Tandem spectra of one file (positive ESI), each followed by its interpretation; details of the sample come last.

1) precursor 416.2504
84.0450 114 C4H6NO+
84.0813 158 C5H10N+
86.0970 999 C5H12N+
129.1023 180 C6H13N2O+
132.1019 104 C6H14NO2+
141.0658 111 C6H9N2O2+
143.1179 155 C7H15N2O+
158.0923 160 C6H12N3O2+
169.0608 120 C7H9N2O3+
186.0873 452 C7H12N3O3+
200.1393 207 C9H18N3O2+
228.1341 97 C10H18N3O3+ loss of C8H16N2O3
231.1702 131 C11H23N2O3+ loss of C7H11N3O3
285.1556 219 C12H21N4O4+ loss of C6H13NO2
Interpretation: Likely formula C18H33N5O6 ([M+H]+, ion C18H34N5O6+). (p = 0.96). Elutes at 3.4 min.

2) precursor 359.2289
84.0450 62 C4H6NO+
84.0814 87 C5H10N+
86.0970 524 C5H12N+
117.1024 77 C5H13N2O+
129.1023 140 C6H13N2O+
132.1020 197 C6H14NO2+
143.1179 999 C7H15N2O+
171.1127 347 C8H15N2O2+ loss of C8H16N2O3
183.1128 49 C9H15N2O2+ loss of C7H16N2O3
189.1234 307 C8H17N2O3+ loss of C8H14N2O2
211.1077 47 C10H15N2O3+ loss of C6H16N2O2
228.1342 203 C10H18N3O3+ loss of C6H13NO2
242.1498 51 C11H20N3O3+ loss of C5H11NO2
298.1759 47 C14H24N3O4+ loss of C2H7NO
Interpretation: Likely formula C16H30N4O5 ([M+H]+, ion C16H31N4O5+). Class: Polypeptides. (p = 0.95). Elutes at 3.5 min.

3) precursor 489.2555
84.0450 74 C4H6NO+
86.0970 999 C5H12N+
102.0554 59 C4H8NO2+
132.1020 51 C6H14NO2+
148.0604 60 C5H10NO4+
183.1128 50 C9H15N2O2+
197.1285 86 C10H17N2O2+
201.1234 118 C9H17N2O3+
215.1391 153 C10H19N2O3+
229.1181 117 C10H17N2O4+
243.1337 154 C11H19N2O4+
245.1859 46 C12H25N2O3+
247.1288 84 C10H19N2O5+
261.1444 111 C11H21N2O5+
Interpretation: Likely formula C21H36N4O9 ([M+H]+, ion C21H37N4O9+). Class: Polypeptides. (p = 0.97). Elutes at 3.6 min.

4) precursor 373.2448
84.0450 69 C4H6NO+
84.0813 115 C5H10N+
86.0970 999 C5H12N+
101.0714 37
129.1023 116 C6H13N2O+
132.1020 51 C6H14NO2+
133.0607 37
143.1179 158 C7H15N2O+
157.1335 114 C8H17N2O+
171.1128 98 C8H15N2O2+
185.1284 70 C9H17N2O2+ loss of C8H16N2O3
189.1233 92 C8H17N2O3+ loss of C9H16N2O2
197.1285 45 C10H17N2O2+ loss of C7H16N2O3
203.1390 110 C9H19N2O3+ loss of C8H14N2O2
Interpretation: Likely formula C17H32N4O5 ([M+H]+, ion C17H33N4O5+). (p = 0.93). Elutes at 3.5 min.

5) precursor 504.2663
75.0559 79 C2H7N2O+
86.0969 911 C5H12N+
104.1073 87 C5H14NO+
143.1178 999 C7H15N2O+
171.1127 431 C8H15N2O2+
173.1284 100 C8H17N2O2+
201.1232 577 C9H17N2O3+
211.1803 52 C12H23N2O+
219.1337 64 C9H19N2O4+
229.1181 204 C10H17N2O4+
286.1395 650 C12H20N3O5+
316.1503 59 C13H22N3O6+ loss of C8H16N2O3
371.2282 106
399.2230 54 C18H31N4O6+ loss of C3H7NO3
Interpretation: Likely formula C21H37N5O9 ([M+H]+, ion C21H38N5O9+). (p = 0.98). Elutes at 3.6 min.

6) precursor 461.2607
86.0970 999 C5H12N+
173.1284 202 C8H17N2O2+
187.1439 116 C9H19N2O2+
197.1284 70 C10H17N2O2+
201.1233 213 C9H17N2O3+
203.1025 78 C8H15N2O4+
215.1390 141 C10H19N2O3+
229.1181 52 C10H17N2O4+
231.0973 119 C9H15N2O5+
231.1702 52 C11H23N2O3+
243.1337 84 C11H19N2O4+
245.1857 60 C12H25N2O3+
247.1292 76 C10H19N2O5+
261.1441 130 C11H21N2O5+
Interpretation: Likely formula C20H36N4O8 ([M+H]+, ion C20H37N4O8+). (p = 0.98). Elutes at 3.5 min.

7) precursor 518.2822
86.0970 710 C5H12N+
101.0713 143 C4H9N2O+
104.1073 152 C5H14NO+
132.1019 190 C6H14NO2+
143.1179 251 C7H15N2O+
159.0764 349 C6H11N2O3+
171.1128 104 C8H15N2O2+
173.1284 999 C8H17N2O2+
187.0713 287 C7H11N2O4+
187.1440 306 C9H19N2O2+
201.1233 409 C9H17N2O3+
215.1388 149 C10H19N2O3+
272.1602 110 C12H22N3O4+
316.1500 223 C13H22N3O6+
Interpretation: Likely formula C22H39N5O9 ([M+H]+, ion C22H40N5O9+). (p = 0.96). Elutes at 3.5 min.

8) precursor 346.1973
86.0969 428 C5H12N+
88.0398 49 C3H6NO2+
120.0809 44 C8H10N+
127.0867 86 C6H11N2O+
132.1020 184 C6H14NO2+
142.0863 108 C7H12NO2+
169.0971 280 C8H13N2O2+ loss of C7H15NO4
183.1128 56 C9H15N2O2+ loss of C6H13NO4
187.1077 999 C8H15N2O3+ loss of C7H13NO3
197.0921 80 C9H13N2O3+ loss of C6H15NO3
201.1233 354 C9H17N2O3+ loss of C6H11NO3
215.1026 333 C9H15N2O4+ loss of C6H13NO2
229.1181 94 C10H17N2O4+ loss of C5H11NO2
247.1286 124 C10H19N2O5+ loss of C5H9NO
Interpretation: Likely formula C15H27N3O6 ([M+H]+, ion C15H28N3O6+). Class: Polypeptides. (p = 1.00). Elutes at 3.4 min.
Possible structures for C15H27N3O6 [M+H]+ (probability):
Val-Asp-Ile, CCC(C)C(NC(=O)C(CC(=O)O)NC(=O)C(N)C(C)C)C(=O)O, p=6%
Asp-Val-Ile, CCC(C)C(NC(=O)C(NC(=O)C(N)CC(=O)O)C(C)C)C(=O)O, p=4%
Leu-Asp-Val, CC(C)CC(N)C(=O)NC(CC(=O)O)C(=O)NC(C(=O)O)C(C)C, p=4%
Val-Asp-Leu, CC(C)CC(NC(=O)C(CC(=O)O)NC(=O)C(N)C(C)C)C(=O)O, p=3%
Asp-Val-Leu, CC(C)CC(NC(=O)C(NC(=O)C(N)CC(=O)O)C(C)C)C(=O)O, p=3%
none of these, p=80%

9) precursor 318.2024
84.0813 64 C5H10N+
86.0969 475 C5H12N+
111.0919 59 C6H11N2+
114.0915 74 C6H12NO+
120.0809 117 C8H10N+ loss of C6H18N2O5
129.1023 58 C6H13N2O+ loss of C8H15NO4
132.1019 477 C6H14NO2+ loss of C8H14N2O3
141.1021 52 C7H13N2O+ loss of C7H15NO4
159.1127 884 C7H15N2O2+ loss of C7H13NO3
173.1284 318 C8H17N2O2+ loss of C6H11NO3
187.1076 705 C8H15N2O3+ loss of C6H13NO2
201.1232 132 C9H17N2O3+ loss of C5H11NO2
219.1337 999 C9H19N2O4+ loss of C5H9NO
318.2025 47 C14H28N3O5+ (precursor)
Interpretation: Likely formula C14H27N3O5 ([M+H]+, ion C14H28N3O5+). Class: Polypeptides. (p = 1.00). Elutes at 3.4 min.

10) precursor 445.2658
84.0449 34
84.0813 32
86.0969 999 C5H12N+
102.0553 31
129.1023 33
148.0604 142 C5H10NO4+
157.1335 350 C8H17N2O+
185.1284 232 C9H17N2O2+
201.1233 70 C9H17N2O3+
215.1389 44 C10H19N2O3+
217.1545 47 C10H21N2O3+
229.1182 94 C10H17N2O4+
261.1443 379 C11H21N2O5+ loss of C9H16N2O2
298.2122 45 C15H28N3O3+ loss of C5H9NO4
Interpretation: Likely formula C20H36N4O7 ([M+H]+, ion C20H37N4O7+). (p = 0.98). Elutes at 3.4 min.

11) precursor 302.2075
84.0449 12
84.0813 25
86.0969 324 C5H12N+
118.0865 13
129.1024 17
132.1020 236 C6H14NO2+ loss of C8H14N2O2
143.1178 999 C7H15N2O+ loss of C7H13NO3
157.1335 168 C8H17N2O+ loss of C6H11NO3
171.1127 535 C8H15N2O2+ loss of C6H13NO2
185.1284 53 C9H17N2O2+ loss of C5H11NO2
203.1389 238 C9H19N2O3+ loss of C5H9NO
231.1701 22
302.2065 13 C14H28N3O4+ (precursor)
Interpretation: Likely formula C14H27N3O4 ([M+H]+, ion C14H28N3O4+). (p = 1.00). Elutes at 3.4 min.
Possible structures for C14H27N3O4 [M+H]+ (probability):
Ala-Val-Leu, CC(C)CC(NC(=O)C(NC(=O)C(C)N)C(C)C)C(=O)O, p=9%
Ala-Val-Ile, CCC(C)C(NC(=O)C(NC(=O)C(C)N)C(C)C)C(=O)O, p=6%
none of these, p=85%

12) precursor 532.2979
86.0970 999 C5H12N+
102.0554 100 C4H8NO2+
104.1074 141 C5H14NO+
132.1020 102 C6H14NO2+
143.1178 150 C7H15N2O+
157.1335 143 C8H17N2O+
173.0921 104 C7H13N2O3+
173.1284 203 C8H17N2O2+
183.1128 114 C9H15N2O2+
187.1440 147 C9H19N2O2+
197.1284 117 C10H17N2O2+
201.1233 255 C9H17N2O3+
215.1390 239 C10H19N2O3+
243.1336 144 C11H19N2O4+
Interpretation: Likely formula C23H41N5O9 ([M+H]+, ion C23H42N5O9+). (p = 0.95). Elutes at 3.6 min.

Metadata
Source given for the study: environmental samples
Mass spectrometer: Q Exactive
Setting: sea foam
Material: seawater dissolved organic matter
Extract: PPL solid-phase extraction
Data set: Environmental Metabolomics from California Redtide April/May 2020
